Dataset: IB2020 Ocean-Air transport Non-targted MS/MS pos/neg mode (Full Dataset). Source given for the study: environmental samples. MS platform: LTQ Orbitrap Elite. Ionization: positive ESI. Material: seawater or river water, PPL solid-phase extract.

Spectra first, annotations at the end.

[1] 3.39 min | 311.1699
59.0487/5(C3H7O+) 87.0435/2 89.0591/23(C4H9O2+)
103.0383/2 103.0747/1 107.0696/2
117.0539/100(C5H9O3+ (loss of C8H18O5)) 118.0572/2 131.0696/2
133.0852/14(C6H13O3+ (loss of C7H14O5)) 161.0802/4(C7H13O4+ (loss of C6H14O4)) 177.1112/2
311.1684/2(precursor)
[2] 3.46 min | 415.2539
87.0435/5(C4H7O2+) 89.0590/100(C4H9O2+) 90.0622/4
107.0696/7(C4H11O3+) 130.0857/1 131.0695/2(C6H11O3+)
133.0852/79(C6H13O3+) 134.0885/5 151.0956/1
177.1114/12(C8H17O4+) 178.1150/1
[3] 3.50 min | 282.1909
89.0590/7(C4H9O2+ (loss of C8H19NO4)) 101.0588/7(C5H9O2+ (loss of C7H19NO4)) 103.0746/55(C5H11O2+ (loss of C7H17NO4))
115.0743/11(C6H11O2+ (loss of C6H17NO4)) 117.0539/100(C5H9O3+ (loss of C7H19NO3)) 139.1218/7
147.0481/18 157.0744/9 207.0756/9
222.0750/8 222.1111/13 236.1263/10
237.1329/13(C10H21O6+ (loss of C2H7N)) 250.0688/6 250.1047/18
250.1432/7 251.1373/14 254.1269/11
259.1021/8 264.1215/19 264.1590/15
265.1541/9
[4] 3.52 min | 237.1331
59.0487/20(C3H7O+ (loss of C7H14O5)) 103.0747/42(C5H11O2+ (loss of C5H10O4)) 117.0540/100(C5H9O3+ (loss of C5H12O3))
121.0643/1 163.0749/2 177.0537/2
177.0903/2 191.0701/1 191.1060/1
209.0443/1 219.0816/1 219.1014/1
219.1368/2
[5] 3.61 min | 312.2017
73.0280/2 87.0435/100(C4H7O2+) 88.0467/4
89.0590/3 113.0592/2 131.0697/14(C6H11O3+ (loss of C7H19NO4))
133.0853/2 157.0854/5(C8H13O3+ (loss of C5H17NO4)) 175.0960/35
176.0993/2 177.1116/1 219.1221/2
263.1482/6(C12H23O6+ (loss of CH7NO)) 280.1747/9(C12H26NO6+ (loss of CH4O)) 312.2009/7(precursor)
[6] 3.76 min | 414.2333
59.0493/3 87.0434/6(C4H7O2+) 89.0592/15(C4H9O2+)
101.0590/4 103.0383/30(C4H7O3+) 103.0747/7(C5H11O2+)
115.0748/4(C6H11O2+) 117.0540/100(C5H9O3+) 118.0580/3
130.0860/3 131.0703/3 133.0851/14(C6H13O3+)
138.0907/8 147.0646/7(C6H11O4+) 147.1007/4(C7H15O3+)
161.0801/17(C7H13O4+) 168.0645/4(C8H10NO3+) 260.0906/17
273.1222/25 274.1264/3 277.1170/10
414.2328/27(precursor)
[7] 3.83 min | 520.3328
60.9418/2 87.0439/7(C4H7O2+) 89.0591/94(C4H9O2+)
107.0703/7 131.0703/3(C6H11O3+) 133.0853/100(C6H13O3+)
175.0977/3 177.1115/24(C8H17O4+) 184.1872/2
251.0016/2 370.7780/2 471.3596/2
492.6753/2
[8] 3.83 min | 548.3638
68.0143/3 87.0438/8(C4H7O2+) 89.0590/68(C4H9O2+)
96.1201/3 107.0696/4(C4H11O3+) 109.9627/3
130.0862/4 133.0850/100(C6H13O3+) 177.1115/20(C8H17O4+)
231.9043/3 250.0724/3 275.7165/3
276.8942/3 285.0663/3 299.1724/3
300.1423/4 317.1482/3 335.3015/3
344.1060/3 405.7012/3 507.0832/3
511.9583/3
[9] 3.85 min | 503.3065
73.0643/1 87.0435/8(C4H7O2+) 89.0591/100(C4H9O2+)
90.0623/5 107.0696/7(C4H11O3+) 117.0540/2
117.0903/1(C6H13O2+) 130.0859/1 131.0697/3(C6H11O3+)
133.0852/77(C6H13O3+) 134.0885/5 151.0957/1
175.0961/2(C8H15O4+) 177.1113/11(C8H17O4+) 178.1151/1
[10] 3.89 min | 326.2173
59.0489/10(C3H7O+) 89.0591/18(C4H9O2+) 101.0595/6(C5H9O2+)
103.0748/41(C5H11O2+) 115.0750/5(C6H11O2+) 117.0540/100(C5H9O3+)
133.0853/13(C6H13O3+ (loss of C8H19NO4)) 147.1010/21(C7H15O3+ (loss of C7H17NO4)) 161.0807/7(C7H13O4+ (loss of C7H19NO3))
208.0964/7 224.1267/10(C12H18NO3+ (loss of C2H14O4)) 250.1073/17
262.1078/6 263.1246/10 267.1333/7
281.1580/5(C12H25O7+ (loss of C2H7N)) 292.1168/18 294.0951/8
294.1263/7 295.1515/8 308.1454/7
308.1855/6
[11] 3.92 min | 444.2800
59.0487/2 87.0434/3 89.0591/25(C4H9O2+)
90.0625/1 103.0385/1 107.0696/2
117.0540/100(C5H9O3+) 118.0572/6 131.0696/2
133.0853/32(C6H13O3+) 134.0886/2 161.0801/15(C7H13O4+)
162.0833/1 175.0957/1 177.1114/8(C8H17O4+)
221.1376/1 399.2215/3 444.2844/2
[12] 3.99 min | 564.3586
87.0435/8(C4H7O2+) 89.0590/87(C4H9O2+) 107.0696/8
114.0394/1 117.0905/1(C6H13O2+) 120.9118/1
121.9097/1 130.0847/2 131.0696/5(C6H11O3+)
133.0852/100(C6H13O3+) 175.0954/1(C8H15O4+) 177.1113/19(C8H17O4+)
182.8141/1 219.7829/1 221.1381/4(C10H21O5+)
317.1105/3 358.0573/1 405.7787/1
500.4877/1 519.0574/1 528.0450/1
534.0944/1
[13] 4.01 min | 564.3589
73.0644/1(C4H9O+) 87.0435/11(C4H7O2+) 89.0592/93(C4H9O2+)
107.0697/7 117.0901/1(C6H13O2+) 130.0858/1
131.0696/5(C6H11O3+) 133.0854/100(C6H13O3+) 151.0965/2
175.0954/4(C8H15O4+) 177.1115/23(C8H17O4+) 221.1374/2(C10H21O5+)
239.1470/1
[14] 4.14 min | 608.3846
87.0432/12(C4H7O2+) 89.0589/94(C4H9O2+) 104.9508/2
107.0691/6(C4H11O3+) 131.0692/6(C6H11O3+) 133.0850/100(C6H13O3+)
155.2043/2 166.0272/2 177.1109/24(C8H17O4+)
437.2077/3
[15] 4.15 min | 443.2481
59.0487/7(C3H7O+) 87.0432/4(C4H7O2+) 89.0590/33(C4H9O2+)
101.0587/2 103.0380/1 107.0692/2
115.0744/1 116.0693/1 117.0539/100(C5H9O3+)
131.0694/2 133.0852/23(C6H13O3+) 144.1008/1
149.0585/1 161.0801/6(C7H13O4+) 177.1114/4
182.1874/1 199.0738/1 284.1210/1
295.0913/1 411.1830/1
[16] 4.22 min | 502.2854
59.0490/3 87.0435/7(C4H7O2+) 89.0592/8(C4H9O2+)
101.0592/6(C5H9O2+) 103.0383/37(C4H7O3+) 103.0749/5(C5H11O2+)
113.0591/6(C6H9O2+) 115.0749/3 117.0540/100(C5H9O3+)
130.0857/3 131.0699/4(C6H11O3+) 133.0856/11(C6H13O3+)
147.0647/7(C6H11O4+) 147.1009/3 158.1169/6(C8H16NO2+)
161.0799/16(C7H13O4+) 164.0700/27(C9H10NO2+) 182.0809/3
182.1896/10(C12H24N+) 196.0960/56(C10H14NO3+) 214.2153/3
484.2061/4
[17] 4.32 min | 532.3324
59.0487/3 87.0435/3 89.0591/29(C4H9O2+)
90.0621/1 103.0385/1 107.0695/2
117.0539/100(C5H9O3+) 118.0572/5 131.0695/2
133.0852/32(C6H13O3+) 134.0886/2 161.0800/12(C7H13O4+)
175.0954/1 177.1113/8(C8H17O4+)
[18] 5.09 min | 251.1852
55.0538/2(C4H7+ (loss of C8H20O5)) 57.0694/4(C4H9+ (loss of C8H18O5)) 73.0643/2(C4H9O+ (loss of C8H18O4))
83.0849/5(C6H11+ (loss of C6H16O5)) 89.0591/100(C4H9O2+ (loss of C8H18O3)) 90.0624/1
101.0954/14(C6H13O+ (loss of C6H14O4)) 107.0696/10(C4H11O3+ (loss of C8H16O2)) 117.0902/1(C6H13O2+ (loss of C6H14O3))
130.0855/2 133.0853/41(C6H13O3+ (loss of C6H14O2)) 145.1217/13(C8H17O2+ (loss of C4H10O3))
149.1163/1 151.0958/5(C6H15O4+ (loss of C6H12O)) 163.1316/1
177.1115/6(C8H17O4+ (loss of C4H10O)) 191.0690/1 191.1060/1
195.1220/11(C8H19O5+ (loss of C4H8)) 207.1583/1(C10H23O4+ (loss of C2H4O)) 233.1155/1
251.1836/8(precursor)
[19] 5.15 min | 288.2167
71.0851/1(C5H11+) 84.0439/1(C4H6NO+) 85.0279/4
102.0544/4(C4H8NO2+ (loss of C11H22O2)) 116.0700/12(C5H10NO2+ (loss of C10H20O2)) 117.0735/1
130.0857/5(C6H12NO2+ (loss of C9H18O2)) 176.0911/9 177.0946/1
214.1794/55(C12H24NO2+ (loss of C3H6O2)) 215.1828/7 228.1950/37(C13H26NO2+ (loss of C2H4O2))
229.1424/3 229.1983/5 270.2419/4
271.2451/1 288.2163/100(precursor)
[20] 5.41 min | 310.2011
60.0803/3 79.0537/2 81.0693/3
85.0278/100(C4H5O2+) 86.0311/7 93.0692/5(C7H9+)
103.0384/6(C4H7O3+) 105.0692/7(C8H9+) 107.0849/4(C8H11+)
121.1005/18(C9H13+ (loss of C8H15NO4)) 122.1039/3 131.0849/8(C10H11+ (loss of C7H17NO4))
144.1015/5(C7H14NO2+ (loss of C10H14O2)) 149.0954/11(C10H13O+ (loss of C7H15NO3)) 150.0988/2
157.0489/21(C7H9O4+ (loss of C10H19N)) 158.0519/3 167.1060/3
251.1268/28(C14H19O4+ (loss of C3H9N)) 252.1303/7 278.1387/1
310.2015/73(precursor)
[21] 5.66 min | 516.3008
59.0487/5(C3H7O+) 71.0487/1 87.0435/2
89.0591/1 101.0591/45(C5H9O2+) 113.0592/1
117.0540/100(C5H9O3+) 118.0574/2 129.0540/3
131.0692/1 133.0854/1 145.0853/1
161.0802/11(C7H13O4+) 219.0854/2
[22] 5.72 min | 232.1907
57.0698/2(C4H9+ (loss of C8H17NO3)) 70.0647/5(C4H8N+ (loss of C8H18O3)) 88.0751/100(C4H10NO+ (loss of C8H16O2))
106.0857/75(C4H12NO2+ (loss of C8H14O)) 127.1112/4(C8H15O+ (loss of C4H11NO2)) 136.0303/2
160.0297/4 171.1373/91(C10H19O2+ (loss of C2H7NO)) 172.0748/1
184.0303/2 188.0247/3 192.0203/2
196.0304/2 200.0700/2 208.0296/2
209.0377/2 212.0251/3 214.1800/4
216.0201/2 217.0999/2 220.0297/5
232.1902/54(precursor)
[23] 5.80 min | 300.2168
85.0278/4 99.0434/100(C5H7O2+) 100.0467/7
158.1167/2 241.1427/20(C13H21O4+ (loss of C3H9N)) 242.1461/4
300.2164/55(precursor)
[24] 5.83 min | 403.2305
331.2081/28(C15H32NaO6+ (loss of C3H4O2)) 345.1869/1(C15H30NaO7+ (loss of C3H6O)) 403.2284/100(precursor)
[25] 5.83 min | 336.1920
147.0552/13(C8H7N2O+ (loss of C9H19NO3)) 165.0652/14(C8H9N2O2+ (loss of C9H17NO2)) 167.0928/20(C9H13NO2+•)
179.0810/14(C9H11N2O2+ (loss of C8H15NO2)) 180.0893/13(C9H12N2O2+•) 181.0962/18(C9H13N2O2+ (loss of C8H13NO2))
195.1118/14(C10H15N2O2+ (loss of C7H11NO2)) 197.0911/41(C9H13N2O3+ (loss of C8H13NO)) 212.1178/13(C15H16O+•)
233.1276/44(C13H17N2O2+ (loss of C4H9NO2)) 273.1585/31(C16H21N2O2+ (loss of CH5NO2)) 274.1665/45(C16H22N2O2+•)
275.1741/51(C16H23N2O2+ (loss of CH3NO2)) 287.1395/13 291.1696/50(C16H23N2O3+ (loss of CH3NO))
301.1534/22(C17H21N2O3+ (loss of H2O + NH3)) 302.1619/12 304.1626/28
304.1900/33 318.1792/100(C17H24N3O3+ (loss of H2O)) 319.1600/37
319.1959/18

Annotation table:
1 (311.1699): Composition C13H27O8+; not identified further. Likely class: Carboxylic acids and derivatives.
2 (415.2539): Tentative: Nonaethylene glycol (C18H38O10, [M+H]+), OCCOCCOCCOCCOCCOCCOCCOCCOCCO, or a close isomer. Belongs to Organic oxygen compounds / Organooxygen compounds.
3 (282.1909): C12H28NO6+; most likely C12H24O6 as [M+NH4]+. No structure assigned. (p = 0.92).
Candidates for C12H24O6 [M+NH4]+, with the chance of each: ethyl 3-[2-[2-(2-methoxyethoxy)ethoxy]ethoxy]propanoate, CCOC(=O)CCOCCOCCOCCOC 13%; 18-Crown-6, C1COCCOCCOCCOCCOCCO1 3%; something else 84%
4 (237.1331): C10H21O6+; most likely C10H20O6 as [M+H]+. No structure assigned. Likely class: Carboxylic acids and derivatives.
Candidates for C10H20O6 [M+H]+, with the chance of each: methyl 2-[2-[2-(2-methoxyethoxy)ethoxy]ethoxy]acetate, COCCOCCOCCOCC(=O)OC 39%; 2-[2-(2-methoxyethoxy)ethoxy]ethyl 2-methoxyacetate, COCCOCCOCCOC(=O)COC 24%; something else 37%
5 (312.2017): C13H30NO7+; most likely C13H26O7 as [M+NH4]+. No structure assigned.
Candidates for C13H26O7 [M+NH4]+, with the chance of each: COCCOCCOCCOCCOCCOC(C)=O 18%; 2-methoxy-1,4,7,10,13,16-hexaoxacyclooctadecane, COC1COCCOCCOCCOCCOCCO1 7%; COCCOCCOCCOCCOCCOCC=O 3%; something else 72%
6 (414.2333): C17H36NO10+; most likely C17H32O10 as [M+NH4]+. No structure assigned. Likely class: Carboxylic acids and derivatives.
Candidates for C17H32O10 [M+NH4]+, with the chance of each: COC(=O)CCOCCOCCOCCOCCOCCOCC(=O)OC 19%; COC(=O)CCOCCOCCOCCOCCOCCOCCC(=O)O 9%; CCOC(=O)COCCOCCOCCOCCOCCOCC(=O)OC (in silico) 8%; something else 64%
7 (520.3328): Level 2: undecaethylene glycol | C22H46O12 | [M+NH4]+ | OCCOCCOCCOCCOCCOCCOCCOCCOCCOCCOCCO. Class: Organic oxygen compounds / Organooxygen compounds.
8 (548.3638): C24H54NO12+; most likely C24H50O12 as [M+NH4]+. No structure assigned. Likely class: Organooxygen compounds. (p = 0.92).
Candidates for C24H50O12 [M+NH4]+, with the chance of each: CCOCCOCCOCCOCCOCCOCCOCCOCCOCCOCCOCCO (in silico) 13%; something else 87%
9 (503.3065): Level 2: undecaethylene glycol | C22H46O12 | [M+H]+ | OCCOCCOCCOCCOCCOCCOCCOCCOCCOCCOCCO
10 (326.2173): C14H32NO7+; most likely C14H28O7 as [M+NH4]+. No structure assigned. (p = 0.90).
Candidates for C14H28O7 [M+NH4]+, with the chance of each: CCOC(=O)CCOCCOCCOCCOCCOC 22%; something else 78%
11 (444.2800): C19H42NO10+; most likely C19H38O10 as [M+NH4]+. No structure assigned. (p = 0.95).
Candidates for C19H38O10 [M+NH4]+, with the chance of each: CCOC(=O)CCOCCOCCOCCOCCOCCOCCOCCO 30%; CCOCCOCCOCCOCCOCCOCCOCCOCC(=O)OC 22%; something else 48%
12 (564.3586): Tentative: dodecaethylene glycol (C24H50O13, [M+NH4]+), OCCOCCOCCOCCOCCOCCOCCOCCOCCOCCOCCOCCO, or a close isomer. Compound class: Organooxygen compounds.
13 (564.3589): Tentative: dodecaethylene glycol (C24H50O13, [M+NH4]+), OCCOCCOCCOCCOCCOCCOCCOCCOCCOCCOCCOCCO, or a close isomer.
14 (608.3846): Best structure, with high confidence: HO-PEG13-OH, OCCOCCOCCOCCOCCOCCOCCOCCOCCOCCOCCOCCOCCO (C26H54O14, [M+NH4]+). Likely class: Organooxygen compounds. (p = 0.97).
Candidates for C26H54O14 [M+NH4]+, with the chance of each: HO-PEG13-OH, OCCOCCOCCOCCOCCOCCOCCOCCOCCOCCOCCOCCOCCO 97%; something else 3%
15 (443.2481): C19H39O11+; most likely C19H38O11 as [M+H]+. No structure assigned. (p = 0.99).
Candidates for C19H38O11 [M+H]+, with the chance of each: COC(=O)COCCOCCOCCOCCOCCOCCOCCOCCO 43%; O=C(O)CCOCCOCCOCCOCCOCCOCCOCCOCCO 10%; something else 47%
16 (502.2854): Composition C21H44NO12+; not identified further.
17 (532.3324): C23H50NO12+; most likely C23H46O12 as [M+NH4]+. No structure assigned. (p = 0.99).
Candidates for C23H46O12 [M+NH4]+, with the chance of each: CCOCCOCCOCCOCCOCCOCCOCCOCCOCCOCC(=O)OC 30%; CCOC(=O)CCOCCOCCOCCOCCOCCOCCOCCOCCOCCO 8%; something else 62%
18 (251.1852): Level 2: Tetraethyleneglycol monobutyl ether | C12H26O5 | [M+H]+ | CCCCOCCOCCOCCOCCO
19 (288.2167): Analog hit: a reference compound | CCCCCCCCCNC(CC(=O)O)C(=O)O | [M+H]+ | delta +28.0313 | +C2H4. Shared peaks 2, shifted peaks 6. So [M+H]+ of C15H29NO4. The formula is firmer than the structure.
20 (310.2011): [M+H]+ of CAR 10:3, C17H27NO4 (rule-based lipid annotation).
21 (516.3008): C22H46NO12+; most likely C22H42O12 as [M+NH4]+. No structure assigned. Likely class: Carboxylic acids and derivatives. (p = 0.98).
Candidates for C22H42O12 [M+NH4]+, with the chance of each: CCOC(=O)CCOCCOCCOCCOCCOCCOCCOCCOCC(=O)OC 6%; COC(=O)COCCOCCOCCOCCOCCOCCOCCOCCOCC(C)=O (in silico) 5%; COC(=O)CCCOCCOCCOCCOCCOCCOCCOCCOCC(=O)OC (in silico) 3%; something else 86%
22 (232.1907): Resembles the [M+H]+ spectrum of Lauryl diethanolamide (CCCCCCCCCCCC(=O)N(CCO)CCO, m/z 288.2533); the precursor differs by -C4H8. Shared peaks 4, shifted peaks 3. So [M+H]+ of C12H25NO3. Probably C4H8 fewer (shorter chain); the site is not known. The scaffold is a hypothesis.
23 (300.2168): Composition C16H30NO4+; not identified further. Likely class: Fatty Acyls.
Candidates for C16H30NO4 [M]+, with the chance of each: [4-carboxy-3-[(E)-oct-2-enoyl]oxybutyl]-trimethylazanium, CCCCCC=CC(=O)OC(CC[N+](C)(C)C)CC(=O)O 24%; something else 76%
24 (403.2305): C18H36NaO8+; most likely C18H36O8 as [M+Na]+. No structure assigned.
Candidates for C18H36O8 [M+Na]+, with the chance of each: CCC(C)COCCOCCOCCOCCOCCOCCC(=O)O 20%; CC(O)COC(C)COC(C)COC(C)COC(C)COCCC(=O)O 18%; CCCCCOCCOCCOCCOCCOCCOCCC(=O)O 5%; something else 57%
25 (336.1920): C17H26N3O4+; most likely C17H25N3O4 as [M+H]+. No structure assigned. (p = 0.82)
